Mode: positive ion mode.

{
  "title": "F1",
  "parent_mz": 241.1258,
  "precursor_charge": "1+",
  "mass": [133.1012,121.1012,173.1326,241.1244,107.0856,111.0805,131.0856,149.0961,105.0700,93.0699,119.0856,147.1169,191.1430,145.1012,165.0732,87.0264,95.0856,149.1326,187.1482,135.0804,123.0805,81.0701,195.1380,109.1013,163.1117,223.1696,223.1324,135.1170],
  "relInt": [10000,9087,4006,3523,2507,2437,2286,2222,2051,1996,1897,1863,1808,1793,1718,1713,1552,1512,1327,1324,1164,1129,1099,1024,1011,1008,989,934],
  "ann": ["C10H13+ loss of C3H8O2S","C9H13+ loss of C4H8O2S","C13H17+ loss of H4O2S","C13H21O2S+ precursor","C8H11+ loss of C5H10O2S","C7H11O+ loss of C6H10OS","C10H11+ loss of C3H10O2S","C10H13O+ loss of C3H8OS","C8H9+ loss of C5H12O2S","C7H9+ loss of C6H12O2S","C9H11+ loss of C4H10O2S","C11H15+ loss of C2H6O2S","C13H19O+ loss of H2OS","C11H13+ loss of C2H8O2S","C10H13S+ loss of C3H8O2","C4H7S+ loss of C9H14O2","C7H11+ loss of C6H10O2S","C11H17+ loss of C2H4O2S","","C9H11O+ loss of C4H10OS","C8H11O+ loss of C5H10OS","C6H9+ loss of C7H12O2S","C12H19O2+ loss of CH2S","C8H13+ loss of C5H8O2S","C11H15O+ loss of C2H6OS","","","C10H15+ loss of C3H6O2S"]
}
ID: The ion is C13H21O2S+. Observed at 424 s.

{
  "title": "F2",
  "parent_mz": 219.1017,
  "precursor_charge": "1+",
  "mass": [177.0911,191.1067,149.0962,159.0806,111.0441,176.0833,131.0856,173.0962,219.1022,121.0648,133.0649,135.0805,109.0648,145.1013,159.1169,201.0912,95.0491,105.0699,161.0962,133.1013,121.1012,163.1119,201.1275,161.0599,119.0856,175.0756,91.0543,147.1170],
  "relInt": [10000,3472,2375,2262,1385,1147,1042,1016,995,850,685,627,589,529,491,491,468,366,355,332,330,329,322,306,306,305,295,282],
  "ann": ["C11H13O2+ loss of C2H2O","C12H15O2+ loss of CO","C10H13O+ loss of C3H2O2","C11H11O+ loss of C2H4O2","C6H7O2+ loss of C7H8O","C11H12O2+•","C10H11+ loss of C3H4O3","C12H13O+ loss of CH2O2","C13H15O3+ precursor","C8H9O+ loss of C5H6O2","C9H9O+ loss of C4H6O2","C9H11O+ loss of C4H4O2","C7H9O+ loss of C6H6O2","C11H13+ loss of C2H2O3","","C13H13O2+ loss of H2O","C6H7O+ loss of C7H8O2","","","","","","","","","","",""]
}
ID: The ion is C13H15O3+. Observed at 442 s.

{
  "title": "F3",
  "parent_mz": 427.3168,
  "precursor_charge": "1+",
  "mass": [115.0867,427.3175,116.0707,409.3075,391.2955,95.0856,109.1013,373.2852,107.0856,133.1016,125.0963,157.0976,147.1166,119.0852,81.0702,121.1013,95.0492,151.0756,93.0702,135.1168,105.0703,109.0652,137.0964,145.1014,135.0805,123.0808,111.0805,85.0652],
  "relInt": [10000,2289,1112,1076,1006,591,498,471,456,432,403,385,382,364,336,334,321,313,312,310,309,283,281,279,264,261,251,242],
  "ann": ["C5H11N2O+","C23H43N2O5+ precursor","C5H10NO2+","C23H41N2O4+ loss of H2O","C23H39N2O3+ loss of 2 H2O","C7H11+","C8H13+","C23H37N2O2+ loss of 3 H2O","C8H11+","C10H13+","C8H13O+","","","","","","","","","","","","","","","","",""]
}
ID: C23H43N2O5+; most likely C23H42N2O5 as [M+H]+. No structure assigned. Observed at 471 s.

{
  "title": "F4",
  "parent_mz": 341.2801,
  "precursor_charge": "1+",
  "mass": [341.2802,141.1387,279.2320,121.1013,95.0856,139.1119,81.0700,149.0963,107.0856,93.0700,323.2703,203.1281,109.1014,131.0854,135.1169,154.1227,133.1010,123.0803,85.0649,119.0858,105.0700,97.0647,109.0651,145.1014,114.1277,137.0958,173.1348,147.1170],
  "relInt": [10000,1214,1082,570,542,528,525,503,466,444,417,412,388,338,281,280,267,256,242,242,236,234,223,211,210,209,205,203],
  "ann": ["C19H37N2O3+ precursor","C8H17N2+","C18H31O2+ loss of CH6N2O","C9H13+","C7H11+","C9H15O+","C6H9+","C10H13O+ loss of C9H24N2O2","C8H11+","C7H9+","C19H35N2O2+ loss of H2O","","C8H13+","C10H11+","C10H15+","C9H16NO+ loss of C10H21NO2","C10H13+","C8H11O+","C5H9O+","C9H11+","C8H9+","C6H9O+","C7H9O+","C11H13+ loss of C8H24N2O3","C7H16N+","C9H13O+","","C11H15+ loss of C8H22N2O3"]
}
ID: Best formula C19H36N2O3 as [M+H]+; not identified further. Observed at 472 s.

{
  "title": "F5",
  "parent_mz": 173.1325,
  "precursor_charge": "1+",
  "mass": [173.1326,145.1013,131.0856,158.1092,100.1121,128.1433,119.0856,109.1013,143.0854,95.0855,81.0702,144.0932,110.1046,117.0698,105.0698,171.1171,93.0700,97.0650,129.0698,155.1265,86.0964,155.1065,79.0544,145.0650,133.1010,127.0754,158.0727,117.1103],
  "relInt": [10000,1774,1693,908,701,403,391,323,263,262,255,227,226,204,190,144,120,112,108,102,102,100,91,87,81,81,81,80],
  "ann": ["C13H17+ precursor","C11H13+ loss of C2H4","C10H11+ loss of C3H6","C12H14+•","","","C9H11+ loss of C4H6","C8H13+ loss of C5H4","C11H11+ loss of C2H6","C7H11+ loss of C6H6","C6H9+ loss of C7H8","C11H12+•","","C9H9+ loss of C4H8","C8H9+ loss of C5H8","","C7H9+ loss of C6H8","","C10H9+ loss of C3H8","","","","C6H7+ loss of C7H10","","C10H13+ loss of C3H4","","",""]
}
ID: The ion is C13H17+. Observed at 497 s.

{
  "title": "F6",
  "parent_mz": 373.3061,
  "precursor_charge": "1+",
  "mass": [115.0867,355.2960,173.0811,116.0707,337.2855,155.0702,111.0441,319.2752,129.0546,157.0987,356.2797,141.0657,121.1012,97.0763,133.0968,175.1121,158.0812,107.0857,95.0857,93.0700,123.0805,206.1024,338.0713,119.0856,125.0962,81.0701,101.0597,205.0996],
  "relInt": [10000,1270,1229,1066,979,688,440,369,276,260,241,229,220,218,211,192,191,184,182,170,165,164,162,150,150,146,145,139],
  "ann": ["C5H11N2O+","C20H39N2O3+ loss of H2O","","C5H10NO2+","C20H37N2O2+ loss of 2 H2O","","","C20H35N2O+ loss of 3 H2O","C6H9O3+","","","C6H9N2O2+","C9H13+","","C5H13N2O2+","","","C8H11+","C7H11+","C7H9+","C8H11O+","","","C9H11+","","C6H9+","C5H9O2+",""]
}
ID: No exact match. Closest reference: (3-hydroxypentadecanoyl)lysine, CCCCCCCCCCCCC(O)CC(=O)NC(CCCCN)C(=O)O ([M+H]+ 387.3217), shifted by -14.0157 (-CH2). So [M+H]+ of C20H40N2O4. The scaffold is a hypothesis. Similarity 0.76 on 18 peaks. Observed at 529 s.

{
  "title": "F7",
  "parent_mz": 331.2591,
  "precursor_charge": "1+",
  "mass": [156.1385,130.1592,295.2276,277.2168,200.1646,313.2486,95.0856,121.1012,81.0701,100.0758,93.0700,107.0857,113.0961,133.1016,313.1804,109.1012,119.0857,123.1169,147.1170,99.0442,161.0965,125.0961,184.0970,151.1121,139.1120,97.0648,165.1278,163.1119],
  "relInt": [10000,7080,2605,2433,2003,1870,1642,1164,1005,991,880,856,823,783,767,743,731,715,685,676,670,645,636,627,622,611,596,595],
  "ann": ["C9H18NO+ loss of C8H17NO3","C8H20N+","","","C11H22NO2+ loss of C6H13NO2","C17H33N2O3+ loss of H2O","C7H11+","C9H13+","C6H9+","C5H10NO+","C7H9+","C8H11+","C7H13O+","C10H13+ loss of C7H22N2O4","","C8H13+","C9H11+","C9H15+","C11H15+ loss of C6H20N2O4","C5H7O2+","C11H13O+ loss of C6H22N2O3","C8H13O+","","C10H15O+ loss of C7H20N2O3","C9H15O+ loss of C8H20N2O3","C6H9O+","C11H17O+ loss of C6H18N2O3","C11H15O+ loss of C6H20N2O3"]
}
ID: C17H35N2O4+; most likely C17H34N2O4 as [M+H]+. No structure assigned. Observed at 530 s.

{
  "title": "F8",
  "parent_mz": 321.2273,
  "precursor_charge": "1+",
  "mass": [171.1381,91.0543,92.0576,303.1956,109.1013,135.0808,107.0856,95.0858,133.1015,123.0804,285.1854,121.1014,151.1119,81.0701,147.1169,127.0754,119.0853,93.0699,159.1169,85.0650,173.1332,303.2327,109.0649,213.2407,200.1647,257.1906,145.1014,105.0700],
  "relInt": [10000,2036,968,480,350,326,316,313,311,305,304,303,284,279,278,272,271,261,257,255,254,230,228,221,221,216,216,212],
  "ann": ["C10H19O2+ loss of C6H14O4","C7H7+","","","","","","","","","","","","","","","","","","","","","","","","","",""]
}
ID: C16H33O6+; most likely C16H32O6 as [M+H]+. No structure assigned. Observed at 535 s.
Possible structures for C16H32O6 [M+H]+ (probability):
- 2-[2-[2-(2-hydroxyethoxy)ethoxy]ethoxy]ethyl octanoate, CCCCCCCC(=O)OCCOCCOCCOCCO (24%)
- something else (76%)

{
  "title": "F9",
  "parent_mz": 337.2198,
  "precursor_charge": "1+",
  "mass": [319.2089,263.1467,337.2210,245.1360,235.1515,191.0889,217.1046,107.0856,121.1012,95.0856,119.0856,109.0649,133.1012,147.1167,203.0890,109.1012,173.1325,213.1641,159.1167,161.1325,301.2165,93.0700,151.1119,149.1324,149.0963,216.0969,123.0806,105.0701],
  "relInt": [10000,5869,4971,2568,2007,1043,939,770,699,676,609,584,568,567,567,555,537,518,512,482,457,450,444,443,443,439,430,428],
  "ann": ["C20H31OS+ loss of H2O","C16H23OS+ loss of C4H10O","C20H33O2S+ precursor","","C15H23S+ loss of C5H10O2","C12H15S+ loss of C8H18O2","","C8H11+","C9H13+","C7H11+","C9H11+","C7H9O+","C10H13+","C11H15+ loss of C9H18O2S","","C8H13+","C13H17+ loss of C7H16O2S","C16H21+ loss of C4H12O2S","C12H15+ loss of C8H18O2S","C12H17+ loss of C8H16O2S","C20H29O2+ loss of H4S","C7H9+","C10H15O+ loss of C10H18OS","C11H17+ loss of C9H16O2S","C10H13O+ loss of C10H20OS","","C8H11O+","C8H9+"]
}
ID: Level 4: C20H33O2S+. Observed at 548 s.

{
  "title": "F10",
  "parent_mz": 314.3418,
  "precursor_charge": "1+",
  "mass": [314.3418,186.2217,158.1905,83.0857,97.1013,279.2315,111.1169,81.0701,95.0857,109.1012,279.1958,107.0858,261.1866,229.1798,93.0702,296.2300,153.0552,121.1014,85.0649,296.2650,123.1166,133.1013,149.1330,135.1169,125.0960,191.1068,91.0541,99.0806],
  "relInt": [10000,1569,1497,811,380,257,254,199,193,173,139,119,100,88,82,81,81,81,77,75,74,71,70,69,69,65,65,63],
  "ann": ["C20H44NO+ precursor","C12H28N+ loss of C8H16O","C10H24N+ loss of C10H20O","C6H11+","C7H13+","","C8H15+","C6H9+","C7H11+","C8H13+","","","","","","","","","C5H9O+","","C9H15+ loss of C11H29NO","","","","","","","C6H11O+"]
}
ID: The ion is C20H44NO+. Observed at 556 s.

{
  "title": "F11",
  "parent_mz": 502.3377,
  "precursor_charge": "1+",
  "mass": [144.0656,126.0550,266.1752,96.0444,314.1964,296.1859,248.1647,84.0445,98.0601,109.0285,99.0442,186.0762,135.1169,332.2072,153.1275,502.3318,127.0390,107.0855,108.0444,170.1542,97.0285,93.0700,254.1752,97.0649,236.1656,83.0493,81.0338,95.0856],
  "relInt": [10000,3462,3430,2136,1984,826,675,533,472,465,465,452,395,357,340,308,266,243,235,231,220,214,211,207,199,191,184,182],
  "ann": ["C6H10NO3+","C6H8NO2+","C15H24NO3+","C5H6NO+","C16H28NO5+ loss of C10H20O3","C16H26NO4+","C15H22NO2+","C4H6NO+","C5H8NO+","C6H5O2+","C5H7O2+","C8H12NO4+","","","","C26H48NO8+ precursor","","","","","","","","","","","",""]
}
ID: The ion is C26H48NO8+. Observed at 574 s.

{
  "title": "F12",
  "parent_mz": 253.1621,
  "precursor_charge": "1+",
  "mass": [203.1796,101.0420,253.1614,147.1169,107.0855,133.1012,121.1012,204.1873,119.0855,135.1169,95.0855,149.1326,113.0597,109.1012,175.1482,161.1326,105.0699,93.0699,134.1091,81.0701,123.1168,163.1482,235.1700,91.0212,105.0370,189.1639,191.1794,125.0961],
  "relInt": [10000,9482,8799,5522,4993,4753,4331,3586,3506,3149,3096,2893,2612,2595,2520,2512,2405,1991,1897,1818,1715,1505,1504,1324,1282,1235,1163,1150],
  "ann": ["C15H23+ loss of H2OS","C5H9S+ loss of C10H16O","C15H25OS+ precursor","C11H15+ loss of C4H10OS","C8H11+ loss of C7H14OS","C10H13+ loss of C5H12OS","C9H13+ loss of C6H12OS","C15H24+•","C9H11+ loss of C6H14OS","C10H15+ loss of C5H10OS","C7H11+ loss of C8H14OS","C11H17+ loss of C4H8OS","","C8H13+ loss of C7H12OS","C13H19+ loss of C2H6OS","C12H17+ loss of C3H8OS","C8H9+ loss of C7H16OS","C7H9+ loss of C8H16OS","C10H14+•","C6H9+ loss of C9H16OS","C9H15+ loss of C6H10OS","C12H19+ loss of C3H6OS","","C3H7OS+ loss of C12H18","C4H9OS+ loss of C11H16","C14H21+ loss of CH4OS","C14H23+ loss of CH2OS","C8H13O+ loss of C7H12S"]
}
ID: Best ion formula, uncertain: C15H25OS+. Observed at 590 s.

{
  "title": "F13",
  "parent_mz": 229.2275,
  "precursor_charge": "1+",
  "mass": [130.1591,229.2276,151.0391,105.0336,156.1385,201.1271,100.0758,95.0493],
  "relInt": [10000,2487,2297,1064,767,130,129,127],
  "ann": ["C8H20N+ loss of C5H9NO","C13H29N2O+ precursor","","","C9H18NO+ loss of C4H11N","","",""]
}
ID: C13H29N2O+; most likely C13H28N2O as [M+H]+. No structure assigned. Observed at 602 s.
Possible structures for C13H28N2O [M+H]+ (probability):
- 1,1,3-tributylurea, CCCCNC(=O)N(CCCC)CCCC (22%)
- something else (78%)

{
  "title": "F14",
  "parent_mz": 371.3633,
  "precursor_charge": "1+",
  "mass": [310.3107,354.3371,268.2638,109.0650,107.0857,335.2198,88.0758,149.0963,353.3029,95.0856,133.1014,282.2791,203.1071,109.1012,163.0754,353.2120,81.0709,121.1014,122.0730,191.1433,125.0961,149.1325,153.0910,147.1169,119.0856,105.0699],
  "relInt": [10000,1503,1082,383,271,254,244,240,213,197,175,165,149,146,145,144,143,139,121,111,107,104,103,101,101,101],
  "ann": ["C20H40NO+ loss of C2H7NO","C22H44NO2+ loss of NH3","C17H34NO+ loss of C5H13NO","","","","","","","","","","","","","","","","","","","","","","",""]
}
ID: C22H47N2O2+; most likely C22H46N2O2 as [M+H]+. No structure assigned. Observed at 609 s.
Possible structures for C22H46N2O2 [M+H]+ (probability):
- N-[2-(2-hydroxyethylamino)ethyl]octadecanamide, CCCCCCCCCCCCCCCCCC(=O)NCCNCCO (43%)
- N-(2-aminoethyl)-N-(2-hydroxyethyl)octadecanamide, CCCCCCCCCCCCCCCCCC(=O)N(CCN)CCO (16%)
- something else (41%)

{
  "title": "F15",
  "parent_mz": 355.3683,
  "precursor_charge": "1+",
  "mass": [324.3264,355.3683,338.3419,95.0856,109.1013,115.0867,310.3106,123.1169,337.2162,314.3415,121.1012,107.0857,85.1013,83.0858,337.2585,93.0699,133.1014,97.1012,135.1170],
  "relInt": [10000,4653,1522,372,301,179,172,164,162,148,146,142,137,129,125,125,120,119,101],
  "ann": ["C21H42NO+ loss of CH5N","C22H47N2O+ precursor","C22H44NO+ loss of NH3","","","","","","","","","","","","","","","",""]
}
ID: C22H47N2O+; most likely C22H46N2O as [M+H]+. No structure assigned. Observed at 615 s.
Possible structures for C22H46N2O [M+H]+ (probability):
- N-[3-(methylamino)propyl]octadecanamide, CCCCCCCCCCCCCCCCCC(=O)NCCCNC (16%)
- something else (84%)

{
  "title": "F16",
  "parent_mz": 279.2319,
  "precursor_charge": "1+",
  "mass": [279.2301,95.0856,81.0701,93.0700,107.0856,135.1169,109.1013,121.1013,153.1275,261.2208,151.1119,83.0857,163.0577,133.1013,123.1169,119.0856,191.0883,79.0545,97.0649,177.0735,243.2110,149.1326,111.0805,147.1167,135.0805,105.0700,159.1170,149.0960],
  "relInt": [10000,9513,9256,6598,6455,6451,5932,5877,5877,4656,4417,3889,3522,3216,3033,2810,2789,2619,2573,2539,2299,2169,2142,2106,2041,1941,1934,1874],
  "ann": ["C18H31O2+ precursor","C7H11+ loss of C11H20O2","C6H9+ loss of C12H22O2","C7H9+ loss of C11H22O2","C8H11+ loss of C10H20O2","C10H15+ loss of C8H16O2","C8H13+ loss of C10H18O2","C9H13+ loss of C9H18O2","","C18H29O+ loss of H2O","C10H15O+ loss of C8H16O","C6H11+ loss of C12H20O2","","C10H13+ loss of C8H18O2","C9H15+ loss of C9H16O2","C9H11+ loss of C9H20O2","","C6H7+","C6H9O+ loss of C12H22O","","C18H27+ loss of 2 H2O","C11H17+ loss of C7H14O2","","C11H15+ loss of C7H16O2","C9H11O+ loss of C9H20O","C8H9+ loss of C10H22O2","","C10H13O+ loss of C8H18O"]
}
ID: Tentative: FA 18:3 (C18H30O2, [M+H]+). Double-bond position and branching are not determined. Observed at 622 s.

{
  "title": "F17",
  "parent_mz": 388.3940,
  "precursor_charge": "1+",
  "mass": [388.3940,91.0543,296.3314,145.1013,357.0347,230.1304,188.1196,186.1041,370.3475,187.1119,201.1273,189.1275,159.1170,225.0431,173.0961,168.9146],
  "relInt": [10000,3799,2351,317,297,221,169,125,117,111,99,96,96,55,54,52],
  "ann": ["C27H50N+ precursor","C7H7+","C20H42N+ loss of C7H8","C11H13+","","","","","","","","","","","",""]
}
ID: N-Benzyldimethylstearyl ammonium, CCCCCCCCCCCCCCCCCC[N+](C)(C)Cc1ccccc1 or a close isomer (C27H50N, [M]+). Observed at 636 s.
Possible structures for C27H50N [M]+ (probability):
- N-Benzyldimethylstearyl ammonium, CCCCCCCCCCCCCCCCCC[N+](C)(C)Cc1ccccc1 (95%)
- something else (5%)

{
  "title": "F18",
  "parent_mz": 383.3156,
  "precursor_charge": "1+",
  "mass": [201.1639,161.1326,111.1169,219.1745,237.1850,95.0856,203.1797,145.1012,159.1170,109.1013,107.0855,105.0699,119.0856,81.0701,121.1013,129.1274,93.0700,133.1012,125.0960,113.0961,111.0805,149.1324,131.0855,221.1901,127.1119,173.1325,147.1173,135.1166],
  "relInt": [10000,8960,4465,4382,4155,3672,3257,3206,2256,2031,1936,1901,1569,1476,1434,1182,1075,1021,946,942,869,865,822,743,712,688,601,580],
  "ann": ["C15H21+ loss of C8H22O4","C12H17+","C8H15+","","C15H25O2+ loss of C8H18O2","C7H11+","C15H23+ loss of C8H20O4","C11H13+","C12H15+","C8H13+","C8H11+","C8H9+","C9H11+","C6H9+","C9H13+","C8H17O+","C7H9+","C10H13+","C8H13O+","C7H13O+","C7H11O+","C11H17+","C10H11+","C15H25O+ loss of C8H18O3","C8H15O+","C13H17+","C11H15+","C10H15+"]
}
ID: Best ion formula, uncertain: C23H43O4+. Observed at 669 s.

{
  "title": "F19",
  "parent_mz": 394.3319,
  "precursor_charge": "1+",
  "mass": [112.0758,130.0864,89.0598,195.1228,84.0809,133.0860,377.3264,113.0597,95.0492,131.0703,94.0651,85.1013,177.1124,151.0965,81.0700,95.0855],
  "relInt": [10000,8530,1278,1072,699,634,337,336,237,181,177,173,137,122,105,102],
  "ann": ["C6H10NO+","C6H12NO2+","","","C5H10N+","","","","","","","","","","",""]
}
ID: C24H44NO3+; most likely C24H43NO3 as [M+H]+. No structure assigned. Observed at 674 s.

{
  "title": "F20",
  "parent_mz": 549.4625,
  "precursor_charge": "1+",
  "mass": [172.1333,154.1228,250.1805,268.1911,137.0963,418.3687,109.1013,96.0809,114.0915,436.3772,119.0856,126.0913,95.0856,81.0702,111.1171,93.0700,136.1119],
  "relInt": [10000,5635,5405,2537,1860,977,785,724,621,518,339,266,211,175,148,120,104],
  "ann": ["C9H18NO2+","C9H16NO+","C15H24NO2+","C15H26NO3+","C9H13O+","C27H48NO2+ loss of C6H13NO2","C8H13+","C6H10N+","C6H12NO+","C27H50NO3+ loss of C6H11NO","","","","","","",""]
}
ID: Best ion formula, uncertain: C33H61N2O4+. This ion alone may not settle the call. Observed at 690 s.

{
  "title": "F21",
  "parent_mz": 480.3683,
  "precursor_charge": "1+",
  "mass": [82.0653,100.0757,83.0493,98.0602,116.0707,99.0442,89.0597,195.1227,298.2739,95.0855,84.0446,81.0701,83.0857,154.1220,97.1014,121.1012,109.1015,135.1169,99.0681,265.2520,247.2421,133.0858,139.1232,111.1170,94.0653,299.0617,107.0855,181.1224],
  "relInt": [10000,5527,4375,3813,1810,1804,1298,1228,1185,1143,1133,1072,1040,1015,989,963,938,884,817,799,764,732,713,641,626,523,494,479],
  "ann": ["C5H8N+","C5H10NO+","C5H7O+","C5H8NO+","C5H10NO2+","C5H7O2+","","C8H19O5+","C18H36NO2+ loss of C10H14O3","C7H11+","C4H6NO+","C6H9+","C6H11+","C9H16NO+","C7H13+","C9H13+","C8H13+","C10H15+","","C18H33O+","C18H31+","","","C8H15+","C6H8N+","","C8H11+","C11H17O2+"]
}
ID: Precursor ion composition C28H50NO5+; no structure assigned. Observed at 695 s.

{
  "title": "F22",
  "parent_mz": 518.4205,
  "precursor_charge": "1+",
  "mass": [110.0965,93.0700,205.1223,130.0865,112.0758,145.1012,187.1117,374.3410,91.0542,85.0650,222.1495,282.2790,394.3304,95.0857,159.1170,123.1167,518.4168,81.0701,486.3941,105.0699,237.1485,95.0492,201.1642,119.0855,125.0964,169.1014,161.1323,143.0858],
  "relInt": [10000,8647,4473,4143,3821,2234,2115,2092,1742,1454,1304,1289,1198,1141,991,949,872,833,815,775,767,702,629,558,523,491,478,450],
  "ann": ["C7H12N+","C7H9+","C13H17O2+","C6H12NO2+","C6H10NO+","C11H13+","C13H15O+","C25H44NO+ loss of C7H12O3","C7H7+","C5H9O+","C13H20NO2+","C18H36NO+","C24H44NO3+ loss of C8H12O","C7H11+","C12H15+","C9H15+","C32H56NO4+ precursor","C6H9+","C31H52NO3+ loss of CH4O","C8H9+","C14H21O3+","C6H7O+","C15H21+","C9H11+","C8H13O+","C13H13+","C12H17+","C11H11+"]
}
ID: The ion is C32H56NO4+. Observed at 730 s.

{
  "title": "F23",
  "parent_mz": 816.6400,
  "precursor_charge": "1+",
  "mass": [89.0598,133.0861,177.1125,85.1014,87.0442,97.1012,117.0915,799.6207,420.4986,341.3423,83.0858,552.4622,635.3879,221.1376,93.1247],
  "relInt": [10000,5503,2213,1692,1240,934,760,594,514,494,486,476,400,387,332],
  "ann": ["C4H9O2+","C6H13O3+","C8H17O4+","C6H13+","C4H7O2+","C7H13+","C6H13O2+","","","C22H45O2+","C6H11+","","","",""]
}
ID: C42H90NO13+; most likely C42H86O13 as [M+NH4]+. No structure assigned. Observed at 761 s.
Possible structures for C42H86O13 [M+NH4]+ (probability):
- CCCCCCCCCCCCCCCCCCOCCOCCOCCOCCOCCOCCOCCOCCOCCOCCOCCOCCO (30%)
- something else (70%)

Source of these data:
Source given for the study: environmental samples
Instrument: Q Exactive
Study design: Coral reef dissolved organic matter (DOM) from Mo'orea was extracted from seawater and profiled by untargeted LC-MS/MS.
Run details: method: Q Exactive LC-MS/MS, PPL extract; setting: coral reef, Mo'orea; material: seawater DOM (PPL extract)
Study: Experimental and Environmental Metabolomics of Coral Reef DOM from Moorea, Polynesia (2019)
